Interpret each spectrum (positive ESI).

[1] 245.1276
**over 33%** 154.0724	120.0796 [C8H10N+]
**8 to 33%** 153.0649 [C7H9N2O2+]	172.1125	103.0519 [C8H7+]	98.0587 [C5H8NO+]	217.1329 [C13H17N2O+]	130.0643 [C9H8N+]	155.0764	245.1264 [C14H17N2O2+ (precursor)]	126.0776	121.0845
**up to 8%** 125.0691 [C6H9N2O+]	137.0697 [C7H9N2O+]	112.0248	105.0691 [C8H9+]	110.0709	189.1381 [C12H17N2+]
Call: Ion formula C14H17N2O2+; adduct and structure open. Class: Carboxylic acids and derivatives. Estimated probability 1.00. RT = 261 s

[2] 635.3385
**over 33%** 314.1714
**8 to 33%** 217.1184	315.1730	427.2555
**up to 8%** 296.1610	419.2278	635.3403 [C30H47N6O9+ (precursor)]	617.3271 [C30H45N6O8+]	341.1809	391.2331	211.1448	218.1214	181.0975	183.1488	244.1290	294.1801	209.0930	316.1776
Call: Likely formula C30H46N6O9 ([M+H]+, ion C30H47N6O9+). Class: Polypeptides. Estimated probability 0.91. RT = 263 s.
Structure candidates for C30H46N6O9 [M+H]+, most likely first: 0.13 CC(C)CC(NC(=O)C1CCCN1C(=O)C1CCC(=O)N1)C(=O)N1CCCC1C(=O)N1CCCC1C(=O)NC(C(=O)O)C(C)O (in silico); 0.03 CCC(C)C(NC(=O)C1CCCN1C(=O)C1CCC(=O)N1)C(=O)N1CCCC1C(=O)N1CCCC1C(=O)NC(C(=O)O)C(C)O (in silico); 0.84 something else

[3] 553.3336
**over 33%** 553.3341 [C26H45N6O7+ (precursor)]	229.1546	212.1024
**8 to 33%** 325.1870 [C15H25N4O4+]	440.2495	211.1432 [C11H19N2O2+]	343.1975	309.1457 [C9H21N6O6+]	230.1575	183.1489 [C10H19N2O+]	326.1726
**up to 8%** 184.1073 [C8H14N3O2+]	267.1344	167.0821 [C13H11+]	344.1840 [C20H26NO4+]	195.0770	308.1610 [C15H22N3O4+]	441.2531
Call: Likely formula C26H44N6O7 ([M+H]+, ion C26H45N6O7+). Estimated probability 1.00. RT = 280 s

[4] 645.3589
**over 33%** 447.2232 [C22H31N4O6+]
**8 to 33%** 448.2259	350.1711	245.1277
**up to 8%** 253.1164	217.1323 [C13H17N2O+]	199.1438 [C10H19N2O2+]	195.1115 [C10H15N2O2+]	171.1486	449.2330	126.0541	342.1838	645.3573 [C32H49N6O8+ (precursor)]	120.0805	98.0586	296.1959	351.1736	314.1720
Call: Likely formula C32H48N6O8 ([M+H]+, ion C32H49N6O8+). Class: Polypeptides. Estimated probability 0.99. RT = 290 s.
Structure candidates for C32H48N6O8 [M+H]+, most likely first: 0.09 CC(C)C(N)C(=O)NC(C(=O)N1CCCC1C(=O)N1CCCC1C(=O)NC(Cc1ccccc1)C(=O)NC(CO)C(=O)O)C(C)C (in silico); 0.05 CCC(N)C(=O)NC(C(=O)N1CCCC1C(=O)N1CCCC1C(=O)NC(Cc1ccccc1)C(=O)NC(CO)C(=O)O)C(C)CC (in silico); 0.86 something else

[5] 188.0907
**over 33%** 124.0742 [C7H10NO+]	100.0742 [C5H10NO+]	96.0793 [C6H10N+]
**8 to 33%** 128.0691 [C6H10NO2+]	95.0838 [C7H11+]	142.0853 [C7H12NO2+]	110.0587 [C6H8NO+]	97.0822	111.0423 [C6H7O2+]	125.0770
**up to 8%** 118.9418	109.1011	105.0680	97.9667	107.0837	128.9355	100.9292	128.1398
Call: Likely formula C8H13NO4 ([M+H]+, ion C8H14NO4+). Estimated probability 0.82. RT = 328 s

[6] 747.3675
**over 33%** 233.1281	376.1850	261.1237
**8 to 33%** 473.2787	116.0686 [C5H10NO2+]	632.3057 [C34H42N5O7+]	469.2419	234.1316	335.1951	604.3138	377.1910	229.1546	474.2768	326.2422	360.1934	215.1392	262.1289	217.1317 [C13H17N2O+]
Call: Likely formula C39H50N6O9 ([M+H]+, ion C39H51N6O9+). Class: Polypeptides. Estimated probability 0.92. RT = 372 s

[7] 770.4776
**over 33%** 473.2755
**8 to 33%** 474.2794	376.2220	770.4836	171.1489 [C9H19N2O+]
**up to 8%** 199.1428 [C10H19N2O2+]	572.3446	279.1700	342.1809	475.2841	245.1279	197.1276 [C10H17N2O2+]	360.1908	120.0792	298.2119	217.1315	263.1399	296.1946
Call: Likely formula C40H63N7O8 ([M+H]+, ion C40H64N7O8+). Class: Polypeptides. Estimated probability 0.96. RT = 386 s.
Structure candidates for C40H63N7O8 [M+H]+, most likely first: 0.15 CC(C)CC(NC(=O)C(Cc1ccccc1)NC(=O)C1CCCN1C(=O)C1CCCN1C(=O)C(NC(=O)C(NC(=O)C(N)C(C)C)C(C)C)C(C)C)C(=O)O (in silico); 0.85 something else

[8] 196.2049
**over 33%** 196.2057 [C13H26N+ (precursor)]
**8 to 33%** 96.0788 [C6H10N+]	110.0946 [C7H12N+]	97.0865
**up to 8%** 168.1744 [C11H22N+]	98.0944 [C6H12N+]	95.0840 [C7H11+]	111.0990	169.1776
Call: Ion formula probably C13H26N+. Estimated probability 0.66. RT = 394 s.
Structure candidates for C13H25N [M+H]+, most likely first: 0.11 CCCCCCCCC1=NCCCC1 (in silico); 0.09 5-nonyl-3,4-dihydro-2H-pyrrole, CCCCCCCCCC1=NCCC1; 0.80 something else

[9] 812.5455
**over 33%** 384.2490	497.3330	271.1646	610.4156	253.1536
**8 to 33%** 498.3369	385.2519	356.2536	611.4210	723.4968 [C37H67N6O8+]	227.1746 [C12H23N2O2+]	298.2101 [C15H28N3O3+]
**up to 8%** 724.5032	199.1795 [C11H23N2O+]	272.1679	254.1584	357.2562	411.2983
Call: Likely formula C40H73N7O10 ([M+H]+, ion C40H74N7O10+). Estimated probability 0.99. RT = 524 s

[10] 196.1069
**over 33%** 137.0694 [C7H9N2O+]	109.0750 [C6H9N2+]	151.0862 [C8H11N2O+]	179.0801 [C9H11N2O2+]
**8 to 33%** 107.0488 [C7H7O+]	124.1092 [C8H14N+]	138.0735
**up to 8%** 108.0778	154.0726	135.0427 [C8H7O2+]	123.0941	152.0870	149.0689 [C8H9N2O+]	115.0509 [C4H7N2O2+]	128.9499	97.0276 [C5H5O2+]	180.1757	123.1081
Call: Ion formula C9H14N3O2+; adduct and structure open. Estimated probability 0.99. RT = 665 s

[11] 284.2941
**over 33%** 284.2939 [C18H38NO+ (precursor)]
**8 to 33%** 102.0888 [C5H12NO+]
**up to 8%** 111.0799 [C7H11O+]	130.1203 [C7H16NO+]	97.0986 [C7H13+]	116.1036	158.1532 [C9H20NO+]	100.0721	114.0891 [C6H12NO+]	144.1385 [C8H18NO+]	282.2830	130.0652	231.1244	218.0807	100.1083	107.0833 [C8H11+]	125.0950 [C8H13O+]	129.1085
Call: Ion formula C18H38NO+; adduct and structure open. Estimated probability 0.92. RT = 797 s.
Structure candidates for C18H37NO [M+H]+, most likely first: 0.14 N,N-dimethylhexadecanamide, CCCCCCCCCCCCCCCC(=O)N(C)C; 0.12 Dodecanamide, N-hexyl-, CCCCCCCCCCCC(=O)NCCCCCC; 0.03 N-tridecylpentanamide, CCCCCCCCCCCCCNC(=O)CCCC; 0.71 something else

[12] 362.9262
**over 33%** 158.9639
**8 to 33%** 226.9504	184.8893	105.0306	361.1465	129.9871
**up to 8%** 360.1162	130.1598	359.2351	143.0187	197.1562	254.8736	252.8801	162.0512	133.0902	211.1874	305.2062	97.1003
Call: No annotation. RT = 854 s

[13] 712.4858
**over 33%** 164.0080	712.4891 [C37H72NNaO8P+ (precursor)]	120.9649
**8 to 33%** 549.4865 [C35H65O4+]	669.4457 [C35H67NaO8P+]	571.4684 [C35H64NaO4+]	575.5008 [C35H68NaO4+]	550.4920	572.4723	226.9513	119.0843 [C9H11+]	670.4479
**up to 8%** 647.5571	158.9633	95.0839	145.9966 [C2H6NNaO3P+]	576.5084	265.9639
Call: Likely formula C37H72NO8P ([M+Na]+, ion C37H72NNaO8P+). Class: Glycerophospholipids. Estimated probability 0.92. RT = 864 s

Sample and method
Source: Xenorhabdus
Acquired on: impact
Preparation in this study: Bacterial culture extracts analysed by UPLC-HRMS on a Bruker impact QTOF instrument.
Project: Xenorhabdus Photorhabdus GoetheUni
